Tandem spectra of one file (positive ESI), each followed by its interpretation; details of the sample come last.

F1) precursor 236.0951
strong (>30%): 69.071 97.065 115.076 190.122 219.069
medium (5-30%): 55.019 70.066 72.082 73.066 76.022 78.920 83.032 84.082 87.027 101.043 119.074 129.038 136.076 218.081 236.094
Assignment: Ion C9H18NO4S+, likely [M+H]+ of C9H17NO4S; structure open. Estimated probability 0.97. Retention 62 s.
Structure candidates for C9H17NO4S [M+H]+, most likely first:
  6-(2-amino-2-carboxyethyl)sulfanylhexanoic acid, NC(CSCCCCCC(=O)O)C(=O)O (0.41)
  CCCC(CC(=O)O)SCC(N)C(=O)O (in silico) (0.03)
  none of these (0.56)
Fragment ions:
  69.071 C5H9+ (loss of C4H9NO4S)
  70.066 C4H8N+ (loss of C5H10O4S)
  72.082 C4H10N+ (loss of C5H8O4S)
  73.066 C4H9O+ (loss of C5H9NO3S)
  76.022 C2H6NS+ (loss of C7H12O4)
  84.082 C5H10N+ (loss of C4H8O4S)
  87.027 C4H7S+ (loss of C5H11NO4)
  97.065 C6H9O+ (loss of C3H9NO3S)
  101.043 C5H9S+ (loss of C4H9NO4)
  115.076 C6H11O2+ (loss of C3H7NO2S)
  129.038 C6H9OS+ (loss of C3H9NO3)
  136.076 C8H10NO+ (loss of CH8O3S)
  219.069 C9H15O4S+ (loss of NH3)
  236.094 precursor

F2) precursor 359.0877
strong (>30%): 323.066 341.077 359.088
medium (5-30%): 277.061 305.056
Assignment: Level 4: C17H14N2O7 | [M+H]+. Retention 64 s.
Fragment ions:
  277.061 C16H9N2O3+ (loss of CH6O4)
  305.056 C17H9N2O4+ (loss of 3 H2O)
  323.066 C17H11N2O5+ (loss of 2 H2O)
  341.077 C17H13N2O6+ (loss of H2O)
  359.088 precursor

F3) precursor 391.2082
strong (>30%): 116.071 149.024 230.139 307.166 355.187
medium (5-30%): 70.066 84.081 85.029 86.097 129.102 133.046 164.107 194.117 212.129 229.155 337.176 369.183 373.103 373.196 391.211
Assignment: Ion C17H31N2O8+, likely [M+H]+ of C17H30N2O8; structure open. Estimated probability 0.96. Retention 65 s.
Structure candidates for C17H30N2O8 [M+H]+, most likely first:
  CC(C)CC(NCC(=O)C(O)C(O)C(O)CO)C(=O)N1CCCC1C(=O)O (in silico) (0.15)
  none of these (0.85)
Fragment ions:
  70.066 C4H8N+
  84.081 C5H10N+
  85.029 C4H5O2+
  86.097 C5H12N+
  116.071 C5H10NO2+
  129.102 C6H13N2O+
  149.024 C8H5O3+
  164.107 C10H14NO+
  194.117 C11H16NO2+ (loss of C6H15NO6)
  212.129 C11H18NO3+ (loss of C6H13NO5)
  229.155 C11H21N2O3+ (loss of C6H10O5)
  230.139 C11H20NO4+ (loss of C6H11NO4)
  307.166 C16H23N2O4+ (loss of CH8O4)
  337.176 C17H25N2O5+ (loss of 3 H2O)
  355.187 C17H27N2O6+ (loss of 2 H2O)
  373.196 C17H29N2O7+ (loss of H2O)
  391.211 precursor

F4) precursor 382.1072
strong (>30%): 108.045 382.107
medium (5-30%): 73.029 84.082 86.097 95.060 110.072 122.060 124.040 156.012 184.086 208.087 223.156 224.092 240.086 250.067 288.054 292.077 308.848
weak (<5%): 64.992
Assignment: Ion C16H20N3O6S+, likely [M+H]+ of C16H19N3O6S; structure open. Estimated probability 0.96. Retention 67 s.
Structure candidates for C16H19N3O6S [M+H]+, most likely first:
  O=S(=O)(Nc1ccccn1)c1ccc(NC2OCC(O)C(O)C2O)cc1 (in silico) (0.22)
  O=S(=O)(Nc1ccccn1)c1ccc(N=CC(O)C(O)C(O)CO)cc1 (0.05)
  none of these (0.73)
Fragment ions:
  73.029 C3H5O2+
  84.082 C5H10N+
  86.097 C5H12N+
  95.060 C5H7N2+
  108.045 C6H6NO+
  110.072 C5H8N3+
  122.060 C7H8NO+
  124.040 C6H6NO2+
  156.012 C6H6NO2S+
  184.086 C11H10N3+ (loss of C5H10O6S)
  208.087 C13H10N3+ (loss of C3H10O6S)
  224.092 C11H14NO4+ (loss of C5H6N2O2S)
  240.086 C11H14NO5+ (loss of C5H6N2OS)
  250.067 C13H14O3S+•
  288.054 C11H14NO6S+ (loss of C5H6N2)
  292.077 C13H14N3O3S+ (loss of C3H6O3)
  382.107 precursor

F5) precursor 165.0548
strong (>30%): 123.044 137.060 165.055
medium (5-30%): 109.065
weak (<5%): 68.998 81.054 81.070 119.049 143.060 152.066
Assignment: Composition C9H9O3+; not identified further. Estimated probability 1.00. Retention 76 s.
Fragment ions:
  109.065 C7H9O+ (loss of C2O2)
  123.044 C7H7O2+ (loss of C2H2O)
  137.060 C8H9O2+ (loss of CO)
  165.055 precursor

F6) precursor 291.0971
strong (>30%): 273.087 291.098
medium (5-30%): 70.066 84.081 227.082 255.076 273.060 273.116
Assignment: Ion C14H15N2O5+, likely [M+H]+ of C14H14N2O5; structure open. Estimated probability 0.75. Retention 76 s.
Fragment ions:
  70.066 C4H8N+
  84.081 C5H10N+
  227.082 C13H11N2O2+ (loss of CH2O2 + H2O)
  273.087 C14H13N2O4+ (loss of H2O)
  291.098 precursor

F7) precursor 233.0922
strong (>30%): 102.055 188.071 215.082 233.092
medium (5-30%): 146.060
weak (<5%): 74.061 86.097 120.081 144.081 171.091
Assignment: Ion C12H13N2O3+, likely [M+H]+ of C12H12N2O3; structure open. Estimated probability 0.77. Retention 78 s.
Structure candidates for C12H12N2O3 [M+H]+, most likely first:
  O=CNC(Cc1c[nH]c2ccccc12)C(=O)O (0.07)
  nalidixic acid, CCn1cc(C(=O)O)c(=O)c2ccc(C)nc21 (0.05)
  none of these (0.88)
Fragment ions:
  102.055 C4H8NO2+ (loss of C8H5NO)
  144.081 C10H10N+ (loss of C2H3NO3)
  146.060 C9H8NO+ (loss of C3H5NO2)
  188.071 C11H10NO2+ (loss of CH3NO)
  215.082 C12H11N2O2+ (loss of H2O)
  233.092 precursor

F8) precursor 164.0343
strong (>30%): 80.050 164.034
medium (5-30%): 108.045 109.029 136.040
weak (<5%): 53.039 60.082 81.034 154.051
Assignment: Composition C8H6NO3+; not identified further. Estimated probability 1.00. Retention 81 s.
Fragment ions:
  80.050 C5H6N+ (loss of C3O3)
  81.034 C5H5O+ (loss of C3HNO2)
  108.045 C6H6NO+ (loss of C2O2)
  109.029 C6H5O2+ (loss of C2HNO)
  136.040 C7H6NO2+ (loss of CO)
  164.034 precursor

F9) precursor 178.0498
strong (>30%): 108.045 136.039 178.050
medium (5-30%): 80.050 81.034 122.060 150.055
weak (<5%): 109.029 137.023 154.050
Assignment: Composition C9H8NO3+; not identified further. Estimated probability 1.00. Retention 85 s.
Fragment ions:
  80.050 C5H6N+ (loss of C4H2O3)
  81.034 C5H5O+ (loss of C4H3NO2)
  108.045 C6H6NO+ (loss of C3H2O2)
  109.029 C6H5O2+ (loss of C3H3NO)
  122.060 C7H8NO+ (loss of C2O2)
  136.039 C7H6NO2+ (loss of C2H2O)
  137.023 C7H5O3+ (loss of C2H3N)
  150.055 C8H8NO2+ (loss of CO)
  178.050 precursor

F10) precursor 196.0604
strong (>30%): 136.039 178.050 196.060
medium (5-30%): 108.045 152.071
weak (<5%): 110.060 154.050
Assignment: Ion C9H10NO4+, likely [M+H]+ of C9H9NO4; structure open. Estimated probability 0.97. Retention 87 s.
Fragment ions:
  108.045 C6H6NO+ (loss of C3H4O3)
  136.039 C7H6NO2+ (loss of C2H4O2)
  152.071 C8H10NO2+ (loss of CO2)
  178.050 C9H8NO3+ (loss of H2O)
  196.060 precursor

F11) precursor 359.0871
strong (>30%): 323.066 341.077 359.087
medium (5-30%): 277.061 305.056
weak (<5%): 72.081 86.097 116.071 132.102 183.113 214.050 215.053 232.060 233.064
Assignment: Best formula C17H14N2O7 as [M+H]+; not identified further. Retention 95 s.
Fragment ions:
  277.061 C16H9N2O3+ (loss of CH6O4)
  305.056 C17H9N2O4+ (loss of 3 H2O)
  323.066 C17H11N2O5+ (loss of 2 H2O)
  341.077 C17H13N2O6+ (loss of H2O)
  359.087 precursor

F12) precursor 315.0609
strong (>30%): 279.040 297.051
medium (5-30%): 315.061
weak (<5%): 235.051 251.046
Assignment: Ion C15H11N2O6+, likely [M+H]+ of C15H10N2O6; structure open. Estimated probability 0.96. Retention 99 s.
Fragment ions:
  297.051 C15H9N2O5+ (loss of H2O)
  315.061 precursor

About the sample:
Source: Homo sapiens
Instrument: Q Exactive
Study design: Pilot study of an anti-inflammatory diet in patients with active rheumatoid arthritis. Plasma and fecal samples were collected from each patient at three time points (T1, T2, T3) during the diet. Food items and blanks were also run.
Treatment: anti-inflammatory diet
Extract: methanol-water (1:1)
Method: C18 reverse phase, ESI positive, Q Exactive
Time: visit T3
Clinical group: rheumatoid arthritis
Material: feces
Title: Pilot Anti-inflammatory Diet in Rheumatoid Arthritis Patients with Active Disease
